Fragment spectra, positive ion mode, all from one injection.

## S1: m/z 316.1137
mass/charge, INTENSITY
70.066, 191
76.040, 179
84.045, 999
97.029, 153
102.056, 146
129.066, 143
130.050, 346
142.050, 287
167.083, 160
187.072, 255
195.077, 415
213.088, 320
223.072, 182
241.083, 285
Likely formula C12H17N3O7 ([M+H]+, ion C12H18N3O7+). Estimated probability 0.76. tR 3.9 min.
Fragment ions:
241.083 C10H13N2O5+ loss of C2H5NO2
223.072 C10H11N2O4+ loss of C2H7NO3
213.088 C9H13N2O4+
195.077 C9H11N2O3+
187.072 C7H11N2O4+
167.083 C8H11N2O2+
142.050 C6H8NO3+
130.050 C5H8NO3+
129.066 C5H9N2O2+
102.056 C4H8NO2+
97.029 C5H5O2+
84.045 C4H6NO+
76.040 C2H6NO2+
70.066 C4H8N+

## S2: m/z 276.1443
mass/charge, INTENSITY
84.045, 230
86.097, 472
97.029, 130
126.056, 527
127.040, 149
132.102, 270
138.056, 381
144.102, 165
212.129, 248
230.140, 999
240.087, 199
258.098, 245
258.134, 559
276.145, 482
The ion is C12H22NO6+. Likely class: Carboxylic acids and derivatives. Estimated probability 1.00. tR 3.9 min.
Fragment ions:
276.145 C12H22NO6+ precursor
258.134 C12H20NO5+ loss of H2O
230.140 C11H20NO4+ loss of CH2O2
212.129 C11H18NO3+ loss of CH2O2 + H2O
144.102 C7H14NO2+
138.056 C7H8NO2+
132.102 C6H14NO2+
127.040 C6H7O3+
126.056 C6H8NO2+
97.029 C5H5O2+
86.097 C5H12N+
84.045 C4H6NO+

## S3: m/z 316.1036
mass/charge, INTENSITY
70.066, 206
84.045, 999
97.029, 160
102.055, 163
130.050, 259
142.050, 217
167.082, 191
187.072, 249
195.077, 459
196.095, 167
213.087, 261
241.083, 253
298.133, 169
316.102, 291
Level 4: C14H13N5O4 | [M+H]+. tR 3.9 min.
Fragment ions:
316.102 C14H14N5O4+ precursor
241.083 C8H11N5O4+•
195.077 C9H11N2O3+
167.082 C8H11N2O2+
142.050 C6H8NO3+
130.050 C5H8NO3+
102.055 C4H8NO2+
97.029 C5H5O2+
84.045 C4H6NO+
70.066 C4H8N+

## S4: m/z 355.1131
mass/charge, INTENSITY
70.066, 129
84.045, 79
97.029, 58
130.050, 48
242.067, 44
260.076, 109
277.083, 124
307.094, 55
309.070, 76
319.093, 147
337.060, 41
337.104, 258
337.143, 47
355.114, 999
C15H19N2O8+ fits the precursor and fragments; [M+H]+ of C15H18N2O8. Structure not assigned. tR 3.8 min.
Fragment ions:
355.114 C15H19N2O8+ precursor
337.104 C15H17N2O7+ loss of H2O
319.093 C15H15N2O6+ loss of 2 H2O
307.094 C14H15N2O6+ loss of CH4O2
277.083 C13H13N2O5+ loss of C2H6O3
242.067 C10H12NO6+
130.050 C5H8NO3+
97.029 C5H5O2+
84.045 C4H6NO+
70.066 C4H8N+

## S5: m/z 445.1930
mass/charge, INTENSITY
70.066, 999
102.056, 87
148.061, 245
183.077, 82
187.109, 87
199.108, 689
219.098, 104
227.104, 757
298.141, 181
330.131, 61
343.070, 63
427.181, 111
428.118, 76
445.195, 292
Likely formula C18H28N4O9 ([M+H]+, ion C18H29N4O9+). Likely class: Polypeptides. Estimated probability 0.98. tR 3.9 min.
Fragment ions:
445.195 C18H29N4O9+ precursor
330.131 C13H20N3O7+
298.141 C13H20N3O5+
227.104 C10H15N2O4+
219.098 C8H15N2O5+
199.108 C9H15N2O3+
187.109 C8H15N2O3+
183.077 C8H11N2O3+
148.061 C5H10NO4+
102.056 C4H8NO2+
70.066 C4H8N+

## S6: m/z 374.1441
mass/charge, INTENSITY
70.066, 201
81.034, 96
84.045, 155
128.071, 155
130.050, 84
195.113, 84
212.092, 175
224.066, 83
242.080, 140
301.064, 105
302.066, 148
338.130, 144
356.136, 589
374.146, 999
Formula C16H23NO9 ([M+H]+), rings plus double bonds: 6. No structure assigned. tR 4.0 min.
Fragment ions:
374.146 C16H24NO9+ precursor
356.136 C16H22NO8+ loss of H2O
302.066 C12H14O9+•
242.080 C11H14O6+•
212.092 C10H14NO4+
130.050 C5H8NO3+
128.071 C6H10NO2+
84.045 C4H6NO+
81.034 C5H5O+
70.066 C4H8N+

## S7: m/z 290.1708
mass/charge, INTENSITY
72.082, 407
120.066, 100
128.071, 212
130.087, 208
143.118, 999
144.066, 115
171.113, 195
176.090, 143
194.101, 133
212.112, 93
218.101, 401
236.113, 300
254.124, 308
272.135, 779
Likely formula C12H23N3O5 ([M+H]+, ion C12H24N3O5+). Estimated probability 0.99. tR 4.0 min.
Fragment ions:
171.113 C8H15N2O2+
144.066 C6H10NO3+
143.118 C7H15N2O+
130.087 C6H12NO2+
128.071 C6H10NO2+
120.066 C4H10NO3+
72.082 C4H10N+

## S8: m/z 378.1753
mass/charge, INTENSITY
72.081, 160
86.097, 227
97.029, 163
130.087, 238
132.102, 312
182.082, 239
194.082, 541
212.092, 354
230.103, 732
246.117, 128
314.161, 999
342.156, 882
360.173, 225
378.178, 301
Tentative composition C16H28NO9+. Estimated probability 0.72. tR 3.8 min.
Fragment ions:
378.178 C16H28NO9+ precursor
342.156 C16H24NO7+ loss of 2 H2O
314.161 C15H24NO6+ loss of CH2O2 + H2O
230.103 C10H16NO5+
212.092 C10H14NO4+
194.082 C10H12NO3+
182.082 C9H12NO3+
132.102 C6H14NO2+
130.087 C6H12NO2+
97.029 C5H5O2+
86.097 C5H12N+
72.081 C4H10N+

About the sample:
Source given for the study: cereal vinegar sediment (food)
Mass spectrometer: Q Exactive HF-X
Material: cereal vinegar sediment
Method: positive mode, HSS T3, Q Exactive HF-X
Extract: 80% methanol
Title: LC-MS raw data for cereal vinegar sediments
